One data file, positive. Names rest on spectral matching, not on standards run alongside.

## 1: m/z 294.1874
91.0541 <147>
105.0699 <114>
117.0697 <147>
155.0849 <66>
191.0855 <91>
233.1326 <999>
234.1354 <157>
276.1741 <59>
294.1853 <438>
Ion formula C20H24NO+; adduct and structure open. Class: Dibenzocycloheptenes. Confidence 1.00. Eluted at 39 s.
Annotated peaks: 294.1853 = C20H24NO+ (precursor) | 276.1741 = C20H22N+ (loss of H2O) | 233.1326 = C18H17+ (loss of C2H7NO) | 191.0855 = C15H11+ (loss of C5H13NO) | 155.0849 = C12H11+ (loss of C8H13NO) | 117.0697 = C9H9+ (loss of C11H15NO) | 105.0699 = C8H9+ (loss of C12H15NO) | 91.0541 = C7H7+

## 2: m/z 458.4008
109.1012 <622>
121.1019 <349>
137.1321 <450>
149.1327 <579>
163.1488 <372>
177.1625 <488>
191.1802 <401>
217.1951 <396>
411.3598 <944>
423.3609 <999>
Ion formula C30H52NO2+; adduct and structure open. Confidence 1.00. Eluted at 731 s.
Annotated peaks: 423.3609 = C30H47O+ (loss of H2O + NH3) | 411.3598 = C29H47O+ (loss of CH5NO) | 217.1951 = C16H25+ | 177.1625 = C13H21+ | 137.1321 = C10H17+ | 109.1012 = C8H13+

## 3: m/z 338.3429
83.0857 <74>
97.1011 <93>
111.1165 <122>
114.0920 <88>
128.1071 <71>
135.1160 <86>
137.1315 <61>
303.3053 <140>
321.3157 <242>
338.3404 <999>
Ion formula C22H44NO+; adduct and structure open. Confidence 1.00. Eluted at 779 s.
Annotated peaks: 338.3404 = C22H44NO+ (precursor) | 321.3157 = C22H41O+ (loss of NH3) | 303.3053 = C22H39+ (loss of H2O + NH3) | 137.1315 = C10H17+ | 128.1071 = C7H14NO+ | 114.0920 = C6H12NO+ | 111.1165 = C8H15+ | 97.1011 = C7H13+ | 83.0857 = C6H11+

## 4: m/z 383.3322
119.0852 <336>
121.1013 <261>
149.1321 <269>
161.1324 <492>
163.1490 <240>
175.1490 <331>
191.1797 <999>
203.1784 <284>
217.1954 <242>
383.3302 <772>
Ion formula C27H43O+; adduct and structure open. Confidence 0.99. Eluted at 584 s.
Annotated peaks: 217.1954 = C16H25+ (loss of C11H18O) | 175.1490 = C13H19+ | 161.1324 = C12H17+ | 119.0852 = C9H11+

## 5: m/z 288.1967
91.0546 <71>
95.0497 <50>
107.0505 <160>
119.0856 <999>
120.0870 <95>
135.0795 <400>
Likely formula C18H22O2 ([M+NH4]+, ion C18H26NO2+). Class: Benzene and substituted derivatives. Confidence 0.98. Eluted at 438 s.
Annotated peaks: 135.0795 = C9H11O+ (loss of C9H15NO) | 119.0856 = C9H11+ (loss of C9H15NO2) | 107.0505 = C7H7O+ (loss of C11H19NO) | 95.0497 = C6H7O+ (loss of C12H19NO) | 91.0546 = C7H7+ (loss of C11H19NO2)
Ranked candidates for C18H22O2 [M+NH4]+: Dicumyl peroxide, CC(C)(OOC(C)(C)c1ccccc1)c1ccccc1, p=0.10 | something else, p=0.90

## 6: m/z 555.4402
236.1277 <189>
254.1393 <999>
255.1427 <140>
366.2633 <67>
Unknown. Eluted at 796 s.

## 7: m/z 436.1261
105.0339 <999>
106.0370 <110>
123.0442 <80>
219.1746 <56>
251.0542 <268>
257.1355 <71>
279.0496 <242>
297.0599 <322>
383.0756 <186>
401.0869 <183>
Likely formula C20H18O10 ([M+NH4]+, ion C20H22NO10+). Confidence 0.98. Eluted at 33 s.
Annotated peaks: 401.0869 = C20H17O9+ (loss of H2O + NH3) | 383.0756 = C20H15O8+ (loss of 2 H2O + NH3) | 297.0599 = C13H13O8+ (loss of C7H9NO2) | 279.0496 = C13H11O7+ (loss of C7H11NO3) | 251.0542 = C12H11O6+ (loss of C8H11NO4) | 123.0442 = C7H7O2+ | 105.0339 = C7H5O+
Ranked candidates for C20H18O10 [M+NH4]+: O=C(OC(C(=O)O)C(O)C(O)C(OC(=O)c1ccccc1)C(=O)O)c1ccccc1 (in silico), p=0.14 | O=C(OC(C(=O)O)C(O)C(OC(=O)c1ccccc1)C(O)C(=O)O)c1ccccc1 (in silico), p=0.04 | something else, p=0.82

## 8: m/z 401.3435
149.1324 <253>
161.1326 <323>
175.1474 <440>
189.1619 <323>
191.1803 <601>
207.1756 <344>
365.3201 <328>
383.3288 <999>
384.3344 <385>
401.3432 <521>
Likely formula C27H44O2 ([M+H]+, ion C27H45O2+). Confidence 0.80. Eluted at 579 s.
Annotated peaks: 401.3432 = C27H45O2+ (precursor) | 383.3288 = C27H43O+ (loss of H2O) | 365.3201 = C27H41+ (loss of 2 H2O) | 207.1756 = C14H23O+ (loss of C13H22O) | 189.1619 = C14H21+ | 175.1474 = C13H19+ | 161.1326 = C12H17+
Ranked candidates for C27H44O2 [M+H]+: CC1(C)C(O)CCC2(C)C1CCC1(C)C2CCC2C1(C)CCC1(C)CCC3OC321, p=0.10 | CC12CCC(=O)C1C1CCC3C4(C)CCC(O)C(C)(C)C4CCC3(C)C1(C)CC2, p=0.09 | something else, p=0.81

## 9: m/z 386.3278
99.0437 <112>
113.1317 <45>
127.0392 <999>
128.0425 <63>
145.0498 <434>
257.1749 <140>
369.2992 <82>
Likely formula C22H40O4 ([M+NH4]+, ion C22H44NO4+). Class: Fatty Acyls. Confidence 0.98. Eluted at 807 s.
Annotated peaks: 369.2992 = C22H41O4+ (loss of NH3) | 257.1749 = C14H25O4+ (loss of C8H19N) | 145.0498 = C6H9O4+ | 127.0392 = C6H7O3+ | 113.1317 = C8H17+ | 99.0437 = C5H7O2+

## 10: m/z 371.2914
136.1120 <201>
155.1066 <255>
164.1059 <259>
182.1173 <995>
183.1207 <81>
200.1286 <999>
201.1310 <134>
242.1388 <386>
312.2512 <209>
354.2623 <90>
Ion formula C20H39N2O4+; adduct and structure open. Class: Fatty Acyls. Confidence 1.00. Eluted at 402 s.
Annotated peaks: 354.2623 = C20H36NO4+ (loss of NH3) | 312.2512 = C18H34NO3+ (loss of C2H5NO) | 242.1388 = C12H20NO4+ (loss of C8H19N) | 200.1286 = C10H18NO3+ (loss of C10H21NO) | 182.1173 = C10H16NO2+ (loss of C10H23NO2) | 164.1059 = C10H14NO+ | 155.1066 = C9H15O2+ | 136.1120 = C9H14N+

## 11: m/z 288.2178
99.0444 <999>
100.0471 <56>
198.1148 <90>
Likely formula C15H26O4 ([M+NH4]+, ion C15H30NO4+). Confidence 0.97. Eluted at 344 s.
Annotated peaks: 99.0444 = C5H7O2+ (loss of C10H23NO2)

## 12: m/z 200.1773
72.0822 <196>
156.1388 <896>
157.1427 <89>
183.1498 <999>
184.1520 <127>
Ion formula C10H22N3O+; adduct and structure open. Confidence 1.00. Eluted at 35 s.
Annotated peaks: 183.1498 = C10H19N2O+ (loss of NH3) | 156.1388 = C9H18NO+ (loss of CH4N2) | 72.0822 = C4H10N+ (loss of C6H12N2O)
Ranked candidates for C10H18N2O [M+NH4]+: N-(1-cyano-2-methylpropyl)-2,2-dimethylpropanamide, CC(C)C(C#N)NC(=O)C(C)(C)C, p=0.16 | N-(2-cyanobutan-2-yl)-2,2-dimethylpropanamide, CCC(C)(C#N)NC(=O)C(C)(C)C, p=0.10 | N-(1-cyanobutyl)-2,2-dimethylpropanamide, CCCC(C#N)NC(=O)C(C)(C)C, p=0.06 | N-(1-cyano-2-methylpropyl)-3-methylbutanamide, CC(C)CC(=O)NC(C#N)C(C)C, p=0.05 | something else, p=0.63

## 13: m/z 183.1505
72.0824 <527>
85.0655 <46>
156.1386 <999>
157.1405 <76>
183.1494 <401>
Likely formula C10H18N2O ([M+H]+, ion C10H19N2O+). Confidence 0.99. Eluted at 32 s.
Annotated peaks: 183.1494 = C10H19N2O+ (precursor) | 156.1386 = C9H18NO+ (loss of HCN) | 85.0655 = C5H9O+ (loss of C5H10N2) | 72.0824 = C4H10N+ (loss of C6H9NO)

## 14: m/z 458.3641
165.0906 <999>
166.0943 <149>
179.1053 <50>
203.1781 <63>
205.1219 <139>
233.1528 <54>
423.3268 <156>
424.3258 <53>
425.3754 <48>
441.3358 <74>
Likely formula C29H44O3 ([M+NH4]+, ion C29H48NO3+). Class: Prenol lipids. Confidence 0.93. Eluted at 666 s.
Annotated peaks: 441.3358 = C29H45O3+ (loss of NH3) | 424.3258 = C28H42NO2+ (loss of CH6O) | 423.3268 = C29H43O2+ (loss of H2O + NH3) | 233.1528 = C15H21O2+ | 205.1219 = C13H17O2+ | 179.1053 = C11H15O2+ | 165.0906 = C10H13O2+

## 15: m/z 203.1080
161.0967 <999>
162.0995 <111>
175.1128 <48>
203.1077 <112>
Ion formula C13H15O2+; adduct and structure open. Another ion of the same compound would help confirm this. Confidence 0.93. Eluted at 256 s.
Annotated peaks: 203.1077 = C13H15O2+ (precursor) | 175.1128 = C12H15O+ (loss of CO) | 161.0967 = C11H13O+ (loss of C2H2O)

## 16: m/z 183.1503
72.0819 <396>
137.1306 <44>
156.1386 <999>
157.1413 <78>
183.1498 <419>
Likely formula C10H18N2O ([M+H]+, ion C10H19N2O+). Confidence 0.99. Eluted at 81 s.
Annotated peaks: 183.1498 = C10H19N2O+ (precursor) | 156.1386 = C9H18NO+ (loss of HCN) | 72.0819 = C4H10N+ (loss of C6H9NO)

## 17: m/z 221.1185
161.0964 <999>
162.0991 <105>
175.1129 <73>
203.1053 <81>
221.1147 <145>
Ion formula C13H17O3+; adduct and structure open. Confidence 1.00. Eluted at 256 s.
Annotated peaks: 203.1053 = C13H15O2+ (loss of H2O) | 175.1129 = C12H15O+ (loss of CH2O2) | 161.0964 = C11H13O+ (loss of C2H4O2)

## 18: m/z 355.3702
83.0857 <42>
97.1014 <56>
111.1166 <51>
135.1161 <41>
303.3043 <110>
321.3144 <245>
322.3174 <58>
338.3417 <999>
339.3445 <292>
Tentative composition C22H47N2O+. Confidence 0.81. Eluted at 770 s.
Annotated peaks: 338.3417 = C22H44NO+ (loss of NH3) | 111.1166 = C8H15+ | 97.1014 = C7H13+ | 83.0857 = C6H11+

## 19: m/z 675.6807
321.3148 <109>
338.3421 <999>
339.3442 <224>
Ion formula C44H87N2O2+; adduct and structure open. Confidence 0.99. Eluted at 769 s.
Annotated peaks: 338.3421 = C22H44NO+ | 321.3148 = C22H41O+

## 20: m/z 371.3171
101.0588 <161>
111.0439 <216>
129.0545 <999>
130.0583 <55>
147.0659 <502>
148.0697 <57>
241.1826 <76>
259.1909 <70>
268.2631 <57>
Formula C22H42O4, ion [M+H]+. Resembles Di(2-ethylhexyl) adipate (CCCCC(CC)COC(=O)CCCCC(=O)OCC(CC)CCCC) but not peak for peak; possibly an isomer. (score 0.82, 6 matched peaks). Eluted at 798 s.
Annotated peaks: 259.1909 = C14H27O4+ (loss of C8H16) | 241.1826 = C14H25O3+ (loss of C8H18O) | 147.0659 = C6H11O4+ | 129.0545 = C6H9O3+ | 111.0439 = C6H7O2+ | 101.0588 = C5H9O2+

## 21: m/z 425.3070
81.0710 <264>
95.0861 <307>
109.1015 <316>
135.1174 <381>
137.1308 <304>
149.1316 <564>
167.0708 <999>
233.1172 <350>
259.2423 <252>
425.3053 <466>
Ion formula C28H41O3+; adduct and structure open. Confidence 1.00. Eluted at 732 s.
Annotated peaks: 425.3053 = C28H41O3+ (precursor) | 259.2423 = C19H31+ (loss of C9H10O3) | 233.1172 = C14H17O3+ (loss of C14H24) | 167.0708 = C9H11O3+ | 137.1308 = C10H17+ | 109.1015 = C8H13+ | 95.0861 = C7H11+ | 81.0710 = C6H9+
Ranked candidates for C28H40O3 [M+H]+: COC1=CC(=O)C(C)=C(CC=C(C)CCC=C(C)CCC=C(C)CCC=C(C)C)C1=O, p=0.26 | something else, p=0.74

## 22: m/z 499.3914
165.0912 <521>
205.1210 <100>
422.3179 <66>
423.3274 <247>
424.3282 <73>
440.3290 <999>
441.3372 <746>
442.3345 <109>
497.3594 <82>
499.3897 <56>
Ion formula C31H51N2O3+; adduct and structure open. Another ion of the same compound would help confirm this. Confidence 0.92. Eluted at 660 s.
Annotated peaks: 499.3897 = C31H51N2O3+ (precursor) | 441.3372 = C29H45O3+ (loss of C2H6N2) | 423.3274 = C29H43O2+ (loss of C2H8N2O) | 205.1210 = C13H17O2+ | 165.0912 = C10H13O2+

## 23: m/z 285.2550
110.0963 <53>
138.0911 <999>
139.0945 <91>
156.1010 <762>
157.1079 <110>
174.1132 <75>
Likely formula C16H29NO2 ([M+NH4]+, ion C16H33N2O2+). Confidence 0.94. Eluted at 392 s.
Annotated peaks: 156.1010 = C8H14NO2+ (loss of C8H19N) | 138.0911 = C8H12NO+ (loss of C8H21NO) | 110.0963 = C7H12N+ (loss of C9H21NO2)
Ranked candidates for C16H29NO2 [M+NH4]+: CCCCCCCCOC(=O)CCCCCCC#N (in silico), p=0.15 | CCCCC(CC)COC(=O)CCCCCCC#N (in silico), p=0.05 | something else, p=0.80

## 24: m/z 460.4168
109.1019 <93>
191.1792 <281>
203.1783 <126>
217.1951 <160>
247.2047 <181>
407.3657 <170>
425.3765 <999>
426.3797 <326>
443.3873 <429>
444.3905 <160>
Likely formula C30H50O2 ([M+NH4]+, ion C30H54NO2+). Confidence 0.97. Eluted at 752 s.
Annotated peaks: 443.3873 = C30H51O2+ (loss of NH3) | 425.3765 = C30H49O+ (loss of H2O + NH3) | 407.3657 = C30H47+ (loss of 2 H2O + NH3) | 247.2047 = C17H27O+ | 217.1951 = C16H25+ | 109.1019 = C8H13+

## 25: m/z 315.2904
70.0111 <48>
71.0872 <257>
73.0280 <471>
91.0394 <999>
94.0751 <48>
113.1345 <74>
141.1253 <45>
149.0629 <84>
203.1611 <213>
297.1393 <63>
Likely formula C19H38O3 ([M+H]+, ion C19H39O3+). Class: Fatty Acyls. Confidence 0.94. Eluted at 777 s.
Annotated peaks: 91.0394 = C3H7O3+ | 73.0280 = C3H5O2+ | 71.0872 = C5H11+
Ranked candidates for C19H38O3 [M+H]+: 2-ethylhexyl 3-(2-ethylhexoxy)propanoate, CCCCC(CC)COCCC(=O)OCC(CC)CCCC, p=0.10 | something else, p=0.90

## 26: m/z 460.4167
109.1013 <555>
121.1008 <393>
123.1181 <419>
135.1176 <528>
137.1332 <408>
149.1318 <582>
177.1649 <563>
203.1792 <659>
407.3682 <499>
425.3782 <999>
Ion formula C30H54NO2+; adduct and structure open. Class: Prenol lipids. Confidence 1.00. Eluted at 672 s.
Annotated peaks: 425.3782 = C30H49O+ (loss of H2O + NH3) | 407.3682 = C30H47+ (loss of 2 H2O + NH3) | 177.1649 = C13H21+ | 137.1332 = C10H17+ | 109.1013 = C8H13+

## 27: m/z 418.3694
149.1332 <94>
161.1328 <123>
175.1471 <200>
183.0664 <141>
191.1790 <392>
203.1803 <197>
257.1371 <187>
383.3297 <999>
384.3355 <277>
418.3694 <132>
Likely formula C27H44O2 ([M+NH4]+, ion C27H48NO2+). Confidence 0.94. Eluted at 583 s.
Annotated peaks: 418.3694 = C27H48NO2+ (precursor) | 383.3297 = C27H43O+ (loss of H2O + NH3) | 175.1471 = C13H19+ | 161.1328 = C12H17+

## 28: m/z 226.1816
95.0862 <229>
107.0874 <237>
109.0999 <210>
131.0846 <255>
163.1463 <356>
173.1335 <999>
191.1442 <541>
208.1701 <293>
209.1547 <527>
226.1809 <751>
Ion formula C13H24NO2+; adduct and structure open. Confidence 1.00. Eluted at 592 s.
Annotated peaks: 226.1809 = C13H24NO2+ (precursor) | 209.1547 = C13H21O2+ (loss of NH3) | 208.1701 = C13H22NO+ (loss of H2O) | 191.1442 = C13H19O+ (loss of H2O + NH3) | 173.1335 = C13H17+ (loss of 2 H2O + NH3) | 131.0846 = C10H11+ (loss of C3H13NO2) | 109.0999 = C8H13+ (loss of C5H11NO2) | 95.0862 = C7H11+ (loss of C6H13NO2)

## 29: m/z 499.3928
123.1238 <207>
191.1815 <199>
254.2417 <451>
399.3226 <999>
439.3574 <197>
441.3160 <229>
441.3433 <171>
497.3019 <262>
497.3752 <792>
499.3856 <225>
No annotation. Eluted at 814 s.

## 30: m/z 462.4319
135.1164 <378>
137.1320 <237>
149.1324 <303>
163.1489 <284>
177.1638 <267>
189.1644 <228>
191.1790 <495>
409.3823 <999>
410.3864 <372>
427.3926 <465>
Likely formula C30H52O2 ([M+NH4]+, ion C30H56NO2+). Confidence 0.95. Eluted at 737 s.
Annotated peaks: 427.3926 = C30H51O+ (loss of H2O + NH3) | 409.3823 = C30H49+ (loss of 2 H2O + NH3) | 189.1644 = C14H21+ | 177.1638 = C13H21+ | 137.1320 = C10H17+

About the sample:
Organism: Euphorbia platyclada
Acquired on: Maxis II q-TOF
Preparation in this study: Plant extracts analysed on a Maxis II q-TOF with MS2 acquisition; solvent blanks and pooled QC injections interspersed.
Material: stem
Dataset: Various plant parts
Repository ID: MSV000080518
